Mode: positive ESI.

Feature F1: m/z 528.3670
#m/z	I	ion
121.0651	45.1	C8H9O+
138.0904	31.6	C8H12NO+
213.1627	14.7	C16H21+
220.1320	39.7	C13H18NO2+
227.1794	14.2	C17H23+
319.2418	14.4	C24H31+
337.2498	31.2	C24H33O+
474.3349	100.0	C32H44NO2+
475.3392	28.4
492.3442	15.5	C32H46NO3+
-> Ion C32H50NO5+, likely [M+H]+ of C32H49NO5; structure open. Confidence 0.97. Observed at 437 s.
Possible structures for C32H49NO5 [M+H]+ (probability): COc1ccc(CNC(=O)CCC(C)C2CCC3C4C(O)CC5CC(O)CCC5(C)C4CC(O)C23C)cc1: 0.06 | Cholyl Tyramine, CC(CCC(=O)NCCc1ccc(O)cc1)C1CCC2C3C(O)CC4CC(O)CCC4(C)C3CC(O)C12C (in silico): 0.05 | COc1ccccc1CNC(=O)CCC(C)C1CCC2C3C(O)CC4CC(O)CCC4(C)C3CC(O)C12C: 0.05 | not listed: 0.84

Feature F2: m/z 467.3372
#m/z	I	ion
209.1323	18.5	C16H17+
211.1470	18.2	C16H19+
213.1631	20.7	C16H21+
227.1422	19.1	C16H19O+
319.2407	33.8	C24H31+
337.2523	60.4	C24H33O+
338.2548	17.1
413.3052	100.0	C27H41O3+
414.3072	32.5
431.3160	15.3	C27H43O4+
-> Level 2: C27H46O6 | [M+H]+ | CC(CCC(=O)OCCCO)C1CCC2C3C(O)CC4CC(O)CCC4(C)C3CC(O)C12C. Observed at 444 s.

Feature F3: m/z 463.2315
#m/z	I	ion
141.0184	46.2	C6H5O4+
149.0574	17.2	C9H9O2+
165.0892	18.2	C10H13O2+
191.1055	100.0	C12H15O2+
192.1088	15.8
205.1211	65.5	C13H17O2+
217.1198	31.7	C14H17O2+
287.1995	27.8	C19H27O2+
337.2515	20.9
413.3074	23.7
-> The ion is C25H35O8+. Confidence 0.98. Observed at 451 s.

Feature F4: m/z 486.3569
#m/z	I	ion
147.1166	20.7	C11H15+
162.1118	51.5	C7H16NO3+
213.1576	24.8
227.1781	19.8	C17H23+
319.2451	28.3
337.2462	60.1
413.3047	100.0	C27H41O3+
414.3069	54.0
427.3174	21.1	C28H43O3+
471.3055	31.4
-> The ion is C30H48NO4+. Another ion of the same compound would help confirm this. Confidence 0.93. Observed at 452 s.

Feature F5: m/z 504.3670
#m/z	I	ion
145.0988	36.1	C11H13+
227.1454	45.2
241.1944	39.3	C18H25+
253.1949	33.9	C19H25+
254.2033	32.6
319.2429	40.0
337.2503	75.8
379.2968	100.0	C27H39O+
454.3309	88.6	C29H44NO3+
468.3462	73.0	C30H46NO3+
-> The ion is C30H50NO5+. Confidence 0.97. Observed at 452 s.

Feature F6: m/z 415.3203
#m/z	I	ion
133.1002	64.8	C10H13+
135.1169	70.7	C10H15+
145.0994	52.8	C11H13+
159.1161	67.7	C12H15+
161.1323	61.9	C12H17+
201.1640	54.2	C15H21+
215.1806	58.0	C16H23+
321.2560	71.2	C24H33+
339.2643	100.0	C24H35O+
415.3176	71.2	C27H43O3+ precursor
-> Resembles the [M+H-H2O]+ spectrum of a known compound (COC(=O)CCC(C)C1CCC2C3CCC4C=CCCC4(C)C3CC(O)C12C, m/z 371.2945); the precursor differs by +C2H4O. Ion formula C27H43O3+. The scaffold is a hypothesis. Observed at 460 s.

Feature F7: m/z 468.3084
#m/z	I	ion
104.1040	8.5
124.9981	8.9	C2H6O4P+
184.0725	100.0	C5H15NO4P+
185.0772	6.9
199.0681	5.8
201.1602	6.4
285.2412	5.9	C17H33O3+
337.2521	6.6
355.2590	21.9	C17H40O5P+
356.2685	7.1
-> The ion is C22H47NO7P+. Class: Glycerophospholipids. Confidence 0.93. Observed at 486 s.

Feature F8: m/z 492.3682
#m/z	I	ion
118.0853	66.7	C5H12NO2+
175.1489	44.4	C13H19+
184.0729	32.4
200.1279	38.3	C10H18NO3+
201.1636	32.2	C15H21+
213.1620	27.6	C16H21+
321.2529	39.7
339.2673	100.0
340.2709	34.2
456.3470	87.6	C29H46NO3+
-> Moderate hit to Val-UDCA, CC(C)C(NC(=O)CCC(C)C1CCC2C3C(O)CC4CC(O)CCC4(C)C3CCC12C)C(=O)O; C29H49NO5 as [M+H]+. The formula is firmer than the structure. Observed at 488 s.

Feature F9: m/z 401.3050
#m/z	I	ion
145.1009	36.3	C11H13+
159.1160	31.3	C12H15+
185.1310	29.2	C14H17+
199.1468	41.9	C15H19+
209.1302	29.6	C16H17+
211.1474	35.7	C16H19+
213.1620	42.4	C16H21+
227.1411	28.2	C16H19O+
227.1780	31.7	C17H23+
383.2933	100.0	C26H39O2+
-> The ion is C26H41O3+. Confidence 1.00. Observed at 521 s.

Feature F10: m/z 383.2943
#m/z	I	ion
133.1000	88.6	C10H13+
147.1159	71.7	C11H15+
159.1168	69.2	C12H15+
185.1312	62.4	C14H17+
187.1478	59.7	C14H19+
199.1472	67.6	C15H19+
211.1464	78.0	C16H19+
213.1611	83.6	C16H21+
227.1761	66.7	C17H23+
383.2941	100.0	C26H39O2+ precursor
-> Ion formula probably C26H39O2+. Confidence 0.84. Co-elutes with F9, which gives this ion as a fragment: possibly formed in the source. Observed at 521 s.

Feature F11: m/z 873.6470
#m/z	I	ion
159.1184	6.9
227.1416	5.7	C16H19O+
319.2429	5.6	C24H31+
337.2520	13.1	C24H33O+
338.2569	7.2
383.2952	100.0	C26H39O2+
384.2984	33.6
401.3047	65.1	C26H41O3+
402.3078	27.0
419.3135	6.9	C26H43O4+
-> The ion is C52H89O10+. Confidence 0.93. Observed at 525 s.
Possible structures for C26H44O5 [2M+H]+ (probability): CCOC(=O)CCC(C)C1CCC2C3C(O)CC4CC(O)CCC4(C)C3CC(O)C12C: 0.30 | CCOC(=O)CCC(C)C1CCC2C3C(O)C(O)C4CC(O)CCC4(C)C3CCC12C: 0.05 | CCOC1CCC2(C)C(C1)CC(O)C1C2CC(O)C2(C)C(C(C)CCC(=O)O)CCC12: 0.03 | not listed: 0.62

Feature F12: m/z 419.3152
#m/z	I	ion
109.0998	31.5	C8H13+
145.1019	54.5	C11H13+
185.1331	40.0	C14H17+
211.1478	52.4	C16H19+
213.1636	67.7	C16H21+
227.1428	34.6	C16H19O+
227.1790	35.5	C17H23+
337.2542	46.6	C24H33O+
383.2950	100.0	C26H39O2+
384.2963	45.7
-> Level 3: related to the [M+H-H2O]+ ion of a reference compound, COC(=O)CCC(C)C1CC(O)C2C3C(O)CC4CC(O)CCC4(C)C3CCC12C, with +CH2 (+14.0157 Da). That gives C26H43O4+. Likely change: one more CH2 (methylated form or homolog). The formula is firmer than the structure. Observed at 525 s.

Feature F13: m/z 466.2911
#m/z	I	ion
104.1062	13.3	C5H14NO+
124.9998	8.9	C2H6O4P+
135.1157	11.7	C10H15+
166.0604	13.3	C5H13NO3P+
181.0254	20.6	C5H10O5P+
184.0731	34.0
240.0947	11.9
294.2758	9.5	C19H36NO+
325.2713	100.0	C20H37O3+
326.2772	13.7
-> The ion is C22H45NO7P+. Confidence 0.99. Observed at 537 s.

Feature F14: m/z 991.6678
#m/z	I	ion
104.1058	14.7	C5H14NO+
184.0716	23.0	C5H15NO4P+
478.3252	5.4
496.3369	100.0
497.3404	28.5
498.3404	4.8
991.6670	15.0	C48H101N2O14P2+ precursor
-> The ion is C48H101N2O14P2+. Confidence 0.98. Observed at 547 s.

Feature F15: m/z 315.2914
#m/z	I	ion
95.0847	48.6	C7H11+
107.0854	49.3	C8H11+
111.1168	31.2	C8H15+
121.1010	74.8	C9H13+
135.1181	85.4	C10H15+
149.1333	100.0	C11H17+
163.1488	55.0	C12H19+
205.1913	36.2
247.2435	56.4	C18H31+
265.2524	31.8	C18H33O+
-> Ion C19H39O3+, likely [M+H]+ of C19H38O3; structure open. Confidence 0.97. Observed at 713 s.

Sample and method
Listed for the study as a whole: Homo sapiens, Rattus norvegicus
MS platform: maXis
Preparation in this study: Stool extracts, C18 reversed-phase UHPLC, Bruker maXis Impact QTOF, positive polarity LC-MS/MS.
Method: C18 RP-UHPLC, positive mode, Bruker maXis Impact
Material: stool
Project: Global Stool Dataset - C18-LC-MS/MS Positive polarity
Keywords: Stool
Accession: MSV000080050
